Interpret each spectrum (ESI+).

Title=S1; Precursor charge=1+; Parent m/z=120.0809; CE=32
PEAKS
74.0601; 1.1
84.9596; 1.5
91.0543; 1.5 C7H7+ (loss of CH3N)
93.0700; 6.1 C7H9+ (loss of HCN)
103.0544; 19.9 C8H7+ (loss of NH3)
120.0810; 100.0 C8H10N+ precursor
Result: Composition C8H10N+; not identified further. May be an in-source fragment. (p = 1.00). Retention 3.2 min.

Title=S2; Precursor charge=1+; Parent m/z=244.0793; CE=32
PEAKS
61.0160; 1.0
110.0711; 0.8
120.0789; 0.9 C6H11NNa+
124.0367; 1.0 C4H7NNaO2+
143.0307; 0.9 C4H8NaO4+
181.9164; 0.9
185.9096; 1.5
200.1057; 0.9
216.0999; 2.6
221.0684; 0.8
226.0689; 10.0 C8H13NNaO5+ (loss of H2O)
229.9277; 1.7
230.0002; 0.9
244.0795; 100.0 C8H15NNaO6+ precursor
Result: Ion C8H15NNaO6+, likely [M+Na]+ of C8H15NO6; structure open. (p = 0.96). Retention 3.3 min.
Ranked candidates for C8H15NO6 [M+Na]+: 30% N-Acetyl-D-Mannosamine, CC(=O)NC(C=O)C(O)C(O)C(O)CO; 8% N-acetylglucosamine, CC(=O)NC1C(O)OC(CO)C(O)C1O; 62% not listed

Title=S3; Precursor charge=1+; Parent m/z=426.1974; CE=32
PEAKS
73.0289; 10.8 C3H5O2+
74.0603; 12.7 C3H8NO+
84.0446; 24.6 C4H6NO+
84.0811; 8.4 C5H10N+
86.0966; 14.8 C5H12N+
110.0715; 46.9
129.1022; 8.4
132.1025; 12.0 C6H14NO2+
212.1307; 9.7
230.1383; 20.2 C11H20NO4+
258.1342; 81.0 C12H20NO5+
276.1443; 100.0 C12H22NO6+
408.1868; 58.6 C17H30NO10+ (loss of H2O)
426.1978; 9.2 C17H32NO11+ precursor
Result: Ion C17H32NO11+, likely [M+H]+ of C17H31NO11; structure open. (p = 0.96). Retention 3.3 min.

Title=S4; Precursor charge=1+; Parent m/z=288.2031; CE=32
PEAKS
70.0653; 36.8 C4H8N+
72.0808; 12.2 C4H10N+
84.0810; 10.7 C5H10N+
110.0716; 45.3 C5H8N3+
110.0968; 20.1 C7H12N+
136.0757; 83.0 C8H10NO+
142.0463; 24.0
165.0553; 20.8
175.1191; 27.3 C6H15N4O2+
182.0829; 15.5
195.1146; 22.3
257.1270; 26.3
271.1748; 16.9
288.2034; 100.0 C12H26N5O3+ precursor
Result: Ion C12H26N5O3+, likely [M+H]+ of C12H25N5O3; structure open. (p = 0.98). Retention 3.3 min.

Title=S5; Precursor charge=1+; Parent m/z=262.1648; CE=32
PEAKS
60.0812; 4.8 C3H10N+
85.0285; 63.2 C4H5O2+
101.0596; 8.1 C5H9O2+
103.0396; 14.5 C4H7O3+
120.0804; 2.7 C8H10N+
159.0135; 2.7
159.0659; 6.9 C7H11O4+
203.0922; 15.4 C9H15O5+ (loss of C3H9N)
262.1657; 100.0 C12H24NO5+ precursor
Result: [M+H]+ of CAR 5:0;O, C12H23NO5 (rule-based lipid annotation). Retention 3.4 min.

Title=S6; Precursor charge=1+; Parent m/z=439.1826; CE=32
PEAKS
84.0448; 8.2 C4H6NO+
130.0501; 38.9 C5H8NO3+
136.0759; 100.0 C8H10NO+
147.0476; 4.4
147.0766; 82.8 C5H11N2O3+
202.0880; 4.8
276.0863; 6.5 C14H14NO5+
293.1140; 17.3 C14H17N2O5+
310.1400; 45.9 C14H20N3O5+
439.1852; 5.5 C19H27N4O8+ precursor
Result: Ion C19H27N4O8+, likely [M+H]+ of C19H26N4O8; structure open. (p = 1.00). Retention 3.4 min.
Ranked candidates for C19H26N4O8 [M+H]+: 22% NC(=O)CCC(NC(=O)C(Cc1ccc(O)cc1)NC(=O)CCC(N)C(=O)O)C(=O)O (in silico); 78% not listed

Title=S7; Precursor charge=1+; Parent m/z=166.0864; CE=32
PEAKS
120.0810; 100.0 C8H10N+ (loss of CH2O2)
166.0862; 5.0 C9H12NO2+ precursor
Result: Neutral formula C9H11NO2 ([M+H]+); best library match Phenylalanine, SMILES NC(Cc1ccccc1)C(=O)O. Retention 3.4 min.

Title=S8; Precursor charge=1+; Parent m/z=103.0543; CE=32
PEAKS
53.0390; 11.8 C4H5+ (loss of C4H2)
77.0385; 2.8 C6H5+ (loss of C2H2)
81.0326; 1.5
84.9599; 7.2
84.9898; 1.0
95.0492; 1.8
103.0544; 100.0 C8H7+ precursor
Result: Composition C8H7+; not identified further. May be an in-source fragment. (p = 0.90). Retention 3.4 min.

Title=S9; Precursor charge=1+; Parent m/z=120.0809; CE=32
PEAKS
91.0536; 1.1 C7H7+ (loss of CH3N)
93.0700; 6.4 C7H9+ (loss of HCN)
103.0543; 21.3 C8H7+ (loss of NH3)
120.0810; 100.0 C8H10N+ precursor
Result: Composition C8H10N+; not identified further. May be an in-source fragment. (p = 1.00). Retention 3.4 min.

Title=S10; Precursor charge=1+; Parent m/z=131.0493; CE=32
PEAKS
84.9597; 15.4
86.0966; 9.4
88.0757; 4.3
102.9683; 4.3
103.0543; 100.0 C8H7+ (loss of CO)
131.0489; 7.4 C9H7O+ precursor
Result: Composition C9H7O+; not identified further. (p = 1.00). Retention 3.4 min.
Ranked candidates for C9H8O2 [M+H-H2O]+: 30% Cinnamic acid, O=C(O)C=Cc1ccccc1; 70% not listed

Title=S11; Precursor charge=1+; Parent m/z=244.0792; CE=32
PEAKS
61.0163; 1.4
61.0229; 1.2
104.1073; 0.8 C5H14NO+
124.0361; 1.1 C4H7NNaO2+
181.9158; 1.0
185.9100; 1.4
211.9196; 0.6
226.0683; 12.8 C8H13NNaO5+ (loss of H2O)
229.9314; 2.2
230.0032; 1.4
244.0795; 100.0 C8H15NNaO6+ precursor
Result: Ion C8H15NNaO6+, likely [M+Na]+ of C8H15NO6; structure open. (p = 0.99). Retention 3.4 min.
Ranked candidates for C8H15NO6 [M+Na]+: 30% N-Acetyl-D-Mannosamine, CC(=O)NC(C=O)C(O)C(O)C(O)CO; 8% N-acetylglucosamine, CC(=O)NC1C(O)OC(CO)C(O)C1O; 62% not listed

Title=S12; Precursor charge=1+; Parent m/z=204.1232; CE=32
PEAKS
102.0550; 4.4 C4H8NO2+
112.1123; 24.7 C7H14N+ (loss of C2H4O4)
126.0551; 7.2 C6H8NO2+ (loss of C3H10O2)
158.1179; 100.0 C8H16NO2+ (loss of CH2O2)
204.1239; 7.6 C9H18NO4+ precursor
Result: Composition C9H18NO4+; not identified further. Likely class: Carboxylic acids and derivatives. (p = 1.00). Retention 3.5 min.

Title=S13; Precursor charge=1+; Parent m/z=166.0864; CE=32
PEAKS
120.0809; 100.0 C8H10N+ (loss of CH2O2)
166.0862; 4.8 C9H12NO2+ precursor
Result: Phenylalanine, C9H11NO2, [M+H]+, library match (level 2). SMILES NC(Cc1ccccc1)C(=O)O. Retention 3.5 min.

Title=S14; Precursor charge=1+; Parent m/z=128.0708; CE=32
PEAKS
55.0545; 6.6 C4H7+ (loss of C2H3NO2)
57.0450; 8.8
82.0652; 100.0 C5H8N+ (loss of CH2O2)
100.0756; 11.1 C5H10NO+ (loss of CO)
110.0593; 5.7 C6H8NO+ (loss of H2O)
115.0146; 8.2
128.0699; 85.1 C6H10NO2+ precursor
Result: Composition C6H10NO2+; not identified further. Likely class: Carboxylic acids and derivatives. May be an in-source fragment. (p = 0.99). Retention 3.5 min.

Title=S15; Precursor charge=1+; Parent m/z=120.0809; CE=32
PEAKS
91.0545; 1.3 C7H7+ (loss of CH3N)
93.0700; 5.5 C7H9+ (loss of HCN)
103.0544; 20.8 C8H7+ (loss of NH3)
120.0810; 100.0 C8H10N+ precursor
Result: Composition C8H10N+; not identified further. May be an in-source fragment. (p = 1.00). Retention 3.5 min.

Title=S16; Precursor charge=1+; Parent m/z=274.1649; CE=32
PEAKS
60.0814; 10.1 C3H10N+
71.0486; 6.8 C4H7O+
84.0441; 8.7 C4H6NO+
85.0285; 72.7 C4H5O2+
86.0966; 5.8 C5H12N+
103.0392; 7.4 C4H7O3+
113.0602; 12.0 C6H9O2+
121.0285; 13.2 C7H5O2+
197.0448; 7.0
215.0893; 14.7
216.1383; 5.7
244.0957; 14.1
259.8995; 6.4
274.1656; 100.0 C13H24NO5+ precursor
Result: [M+H]+ of CAR 6:1;O, C13H23NO5 (rule-based lipid annotation). Retention 3.5 min.

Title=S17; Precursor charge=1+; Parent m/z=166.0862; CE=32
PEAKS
120.0809; 100.0 C8H10N+ (loss of CH2O2)
Result: Putatively Phenylalanine (C9H11NO2, [M+H]+): NC(Cc1ccccc1)C(=O)O. Retention 3.6 min.

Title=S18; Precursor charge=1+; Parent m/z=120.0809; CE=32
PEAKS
84.9598; 1.6
91.0544; 1.3 C7H7+ (loss of CH3N)
93.0701; 6.1 C7H9+ (loss of HCN)
103.0544; 19.5 C8H7+ (loss of NH3)
120.0809; 100.0 C8H10N+ precursor
Result: Composition C8H10N+; not identified further. May be an in-source fragment. (p = 1.00). Retention 3.6 min.

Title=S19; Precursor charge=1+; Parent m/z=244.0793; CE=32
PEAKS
70.0653; 1.0 C4H8N+
84.0439; 2.4 C4H6NO+
84.0802; 1.0 C5H10N+
86.0959; 2.7 C5H12N+
112.0505; 1.2
124.0377; 1.3 C4H7NNaO2+
181.9169; 1.2
198.0900; 2.4
198.1311; 1.3
221.0676; 1.2
226.0686; 11.3 C8H13NNaO5+ (loss of H2O)
229.9286; 2.3
230.0006; 1.7
244.0789; 100.0 C8H15NNaO6+ precursor
Result: Ion C8H15NNaO6+, likely [M+Na]+ of C8H15NO6; structure open. Likely class: Organooxygen compounds. (p = 0.97). Retention 3.6 min.

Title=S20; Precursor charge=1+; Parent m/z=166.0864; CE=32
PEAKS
120.0810; 100.0 C8H10N+ (loss of CH2O2)
166.0867; 4.7 C9H12NO2+ precursor
Result: Neutral formula C9H11NO2 ([M+H]+); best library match Phenylalanine, SMILES NC(Cc1ccccc1)C(=O)O. Retention 3.6 min.

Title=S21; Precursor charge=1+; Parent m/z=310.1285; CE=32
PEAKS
91.0543; 18.3 C7H7+
120.0810; 41.3 C8H10N+
136.0760; 16.4 C8H10NO+
147.0769; 14.5
166.0859; 14.9 C9H12NO2+
174.0922; 15.1 C11H12NO+
186.0922; 11.0 C12H12NO+
192.1028; 10.5 C11H14NO2+
220.0970; 18.4 C12H14NO3+ (loss of C3H6O3)
232.0978; 18.7 C13H14NO3+ (loss of C2H6O3)
246.1122; 22.9 C14H16NO3+ (loss of CH2O2 + H2O)
264.1231; 76.2 C14H18NO4+ (loss of CH2O2)
292.1178; 43.6 C15H18NO5+ (loss of H2O)
310.1284; 100.0 C15H20NO6+ precursor
Result: Composition C15H20NO6+; not identified further. Likely class: Carboxylic acids and derivatives. (p = 1.00). Retention 3.6 min.

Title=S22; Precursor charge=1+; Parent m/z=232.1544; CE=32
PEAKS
60.0811; 7.8 C3H10N+
85.0285; 100.0 C4H5O2+
173.0811; 31.1 C8H13O4+ (loss of C3H9N)
232.1545; 78.5 C11H22NO4+ precursor
Result: Composition C11H22NO4+; not identified further. (p = 1.00). Retention 3.6 min.

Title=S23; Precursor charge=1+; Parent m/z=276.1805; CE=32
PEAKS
60.0809; 6.4 C3H10N+
69.0698; 14.4 C5H9+
85.0284; 56.1 C4H5O2+
97.0643; 6.9 C6H9O+
115.0756; 48.5 C6H11O2+
189.8526; 3.9
276.1820; 100.0 C13H26NO5+ precursor
Result: Level 3: CAR 6:0;O | C13H25NO5 | [M+H]+. Retention 3.7 min.

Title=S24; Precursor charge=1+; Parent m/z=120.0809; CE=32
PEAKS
74.0597; 0.9
84.9599; 2.3
91.0542; 1.3 C7H7+ (loss of CH3N)
93.0700; 6.0 C7H9+ (loss of HCN)
103.0543; 20.4 C8H7+ (loss of NH3)
111.0233; 0.9
120.0809; 100.0 C8H10N+ precursor
Result: Composition C8H10N+; not identified further. May be an in-source fragment. (p = 1.00). Retention 3.7 min.

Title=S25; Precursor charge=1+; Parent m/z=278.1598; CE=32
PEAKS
86.0965; 13.1 C5H12N+
108.0444; 4.6
140.1068; 6.1 C8H14NO+
145.0734; 15.8
196.1340; 11.2 C11H18NO2+ (loss of CH6O4)
214.1439; 78.1 C11H20NO3+ (loss of CH2O2 + H2O)
232.1547; 21.6 C11H22NO4+ (loss of CH2O2)
234.0234; 10.8
242.1389; 52.2 C12H20NO4+ (loss of 2 H2O)
260.1493; 100.0 C12H22NO5+ (loss of H2O)
Result: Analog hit: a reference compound | CC(C)CC(NC(C=O)C(O)C(O)C(O)CO)C(=O)O | [M+H]+ | delta -15.9949 | -O. That gives C12H23NO6 ([M+H]+). The link is tentative. Retention 3.7 min.

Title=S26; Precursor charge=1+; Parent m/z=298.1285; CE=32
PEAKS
91.0544; 39.7 C7H7+
120.0808; 40.7 C8H10N+
152.0567; 74.2
174.0919; 62.6 C11H12NO+
198.0917; 30.1 C13H12NO+
216.1023; 84.5 C13H14NO2+ (loss of CH6O4)
220.0968; 71.3 C12H14NO3+ (loss of C2H6O3)
232.0973; 32.5 C13H14NO3+ (loss of CH6O3)
234.1126; 56.0 C13H16NO3+ (loss of CH2O2 + H2O)
262.1076; 88.9 C14H16NO4+ (loss of 2 H2O)
280.1183; 100.0 C14H18NO5+ (loss of H2O)
282.0515; 42.3
284.0315; 39.1
298.1301; 29.8 C14H20NO6+ precursor
Result: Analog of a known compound (O=CC(NC(Cc1ccccc1)C(=O)O)C(O)C(O)C(O)CO); mass difference -30.0106, -CH2O. Ion C14H20NO6+, neutral C14H19NO6. Treat the relationship as a lead only. Retention 3.7 min.

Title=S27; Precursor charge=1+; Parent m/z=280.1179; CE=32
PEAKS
91.0542; 25.0 C7H7+
120.0810; 78.7 C8H10N+
131.0499; 15.3 C9H7O+
146.0963; 11.0 C10H12N+
156.0804; 13.9 C11H10N+
174.0918; 48.8 C11H12NO+
186.0913; 11.6 C12H12NO+ (loss of C2H6O4)
198.0907; 10.4 C13H12NO+ (loss of CH6O4)
216.1019; 24.0 C13H14NO2+ (loss of CH2O2 + H2O)
220.0972; 45.0 C12H14NO3+ (loss of C2H4O2)
232.0994; 21.4
234.1126; 100.0 C13H16NO3+ (loss of CH2O2)
262.1047; 26.6
280.1183; 73.2 C14H18NO5+ precursor
Result: Composition C14H18NO5+; not identified further. (p = 1.00). Retention 3.7 min.

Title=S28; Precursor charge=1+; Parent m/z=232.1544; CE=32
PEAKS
60.0811; 6.7 C3H10N+
85.0285; 100.0 C4H5O2+
173.0813; 30.5 C8H13O4+ (loss of C3H9N)
183.9109; 4.1
232.1541; 80.0 C11H22NO4+ precursor
Result: CAR 4:0, C11H21NO4, [M+H]+; acylcarnitine by its class-specific fragments. May be an in-source fragment of S25. Retention 3.7 min.

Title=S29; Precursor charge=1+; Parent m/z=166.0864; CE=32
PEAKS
120.0810; 100.0 C8H10N+ (loss of CH2O2)
166.0868; 5.2 C9H12NO2+ precursor
Result: Level 2: Phenylalanine | C9H11NO2 | [M+H]+ | NC(Cc1ccccc1)C(=O)O. Retention 3.7 min.

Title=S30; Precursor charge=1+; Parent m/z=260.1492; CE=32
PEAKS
84.0808; 6.7 C5H10N+
86.0964; 22.9 C5H12N+
87.0314; 6.4
98.0963; 8.3 C6H12N+
140.1066; 9.3 C8H14NO+
145.0733; 26.5
183.9128; 8.5
196.1334; 12.9 C11H18NO2+ (loss of CH2O2 + H2O)
213.9891; 8.0
214.1439; 100.0 C11H20NO3+ (loss of CH2O2)
227.9387; 7.7
232.1548; 19.1 C11H22NO4+ (loss of CO)
242.1392; 66.2 C12H20NO4+ (loss of H2O)
260.1491; 63.9 C12H22NO5+ precursor
Result: Composition C12H22NO5+; not identified further. (p = 0.98). Retention 3.7 min.

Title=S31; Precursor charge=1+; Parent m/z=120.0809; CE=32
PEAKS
74.0601; 1.2
84.9599; 2.1
91.0545; 1.6 C7H7+ (loss of CH3N)
93.0701; 6.5 C7H9+ (loss of HCN)
103.0544; 20.1 C8H7+ (loss of NH3)
120.0810; 100.0 C8H10N+ precursor
Result: Composition C8H10N+; not identified further. May be an in-source fragment. (p = 1.00). Retention 3.7 min.

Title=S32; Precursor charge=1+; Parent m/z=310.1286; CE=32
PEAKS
91.0543; 19.8 C7H7+
120.0808; 43.2 C8H10N+
136.0758; 12.4 C8H10NO+
166.0862; 17.1 C9H12NO2+
174.0917; 17.7 C11H12NO+
192.1021; 11.1 C11H14NO2+
208.0970; 13.1 C11H14NO3+
220.0965; 21.9 C12H14NO3+ (loss of C3H6O3)
232.0974; 13.8 C13H14NO3+ (loss of C2H6O3)
244.0975; 11.6 C14H14NO3+ (loss of CH6O3)
246.1132; 23.3 C14H16NO3+ (loss of CH2O2 + H2O)
264.1231; 79.1 C14H18NO4+ (loss of CH2O2)
292.1181; 41.9 C15H18NO5+ (loss of H2O)
310.1288; 100.0 C15H20NO6+ precursor
Result: Composition C15H20NO6+; not identified further. (p = 1.00). Retention 3.7 min.

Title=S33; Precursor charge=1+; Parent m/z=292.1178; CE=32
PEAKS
84.0447; 4.4 C4H6NO+
86.0967; 5.3 C5H12N+
97.0294; 4.6 C5H5O2+
99.0443; 6.5 C5H7O2+
101.0230; 6.7 C4H5O3+
117.0555; 8.0 C5H9O3+
120.0809; 38.2 C8H10N+
146.0968; 18.9 C10H12N+
192.1026; 40.3 C11H14NO2+
244.0981; 11.8 C14H14NO3+ (loss of CH4O2)
246.1124; 26.7 C14H16NO3+ (loss of CH2O2)
261.8898; 4.7
264.1203; 5.5
292.1177; 100.0 C15H18NO5+ precursor
Result: Composition C15H18NO5+; not identified further. (p = 0.98). Retention 3.7 min.

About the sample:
Organism: Homo sapiens
Mass spectrometer: Thermo Q Exactive HF-X Orbitrap
Material: seminal plasma
Clinical group: low semen quality
Birth outcome: Live birth
Sample metadata: chromatography: Reversed phase; Acquity UPLC HSS T3 C18 (100 x 2.1mm, 1.8um); seminal quality: LSQ
Study: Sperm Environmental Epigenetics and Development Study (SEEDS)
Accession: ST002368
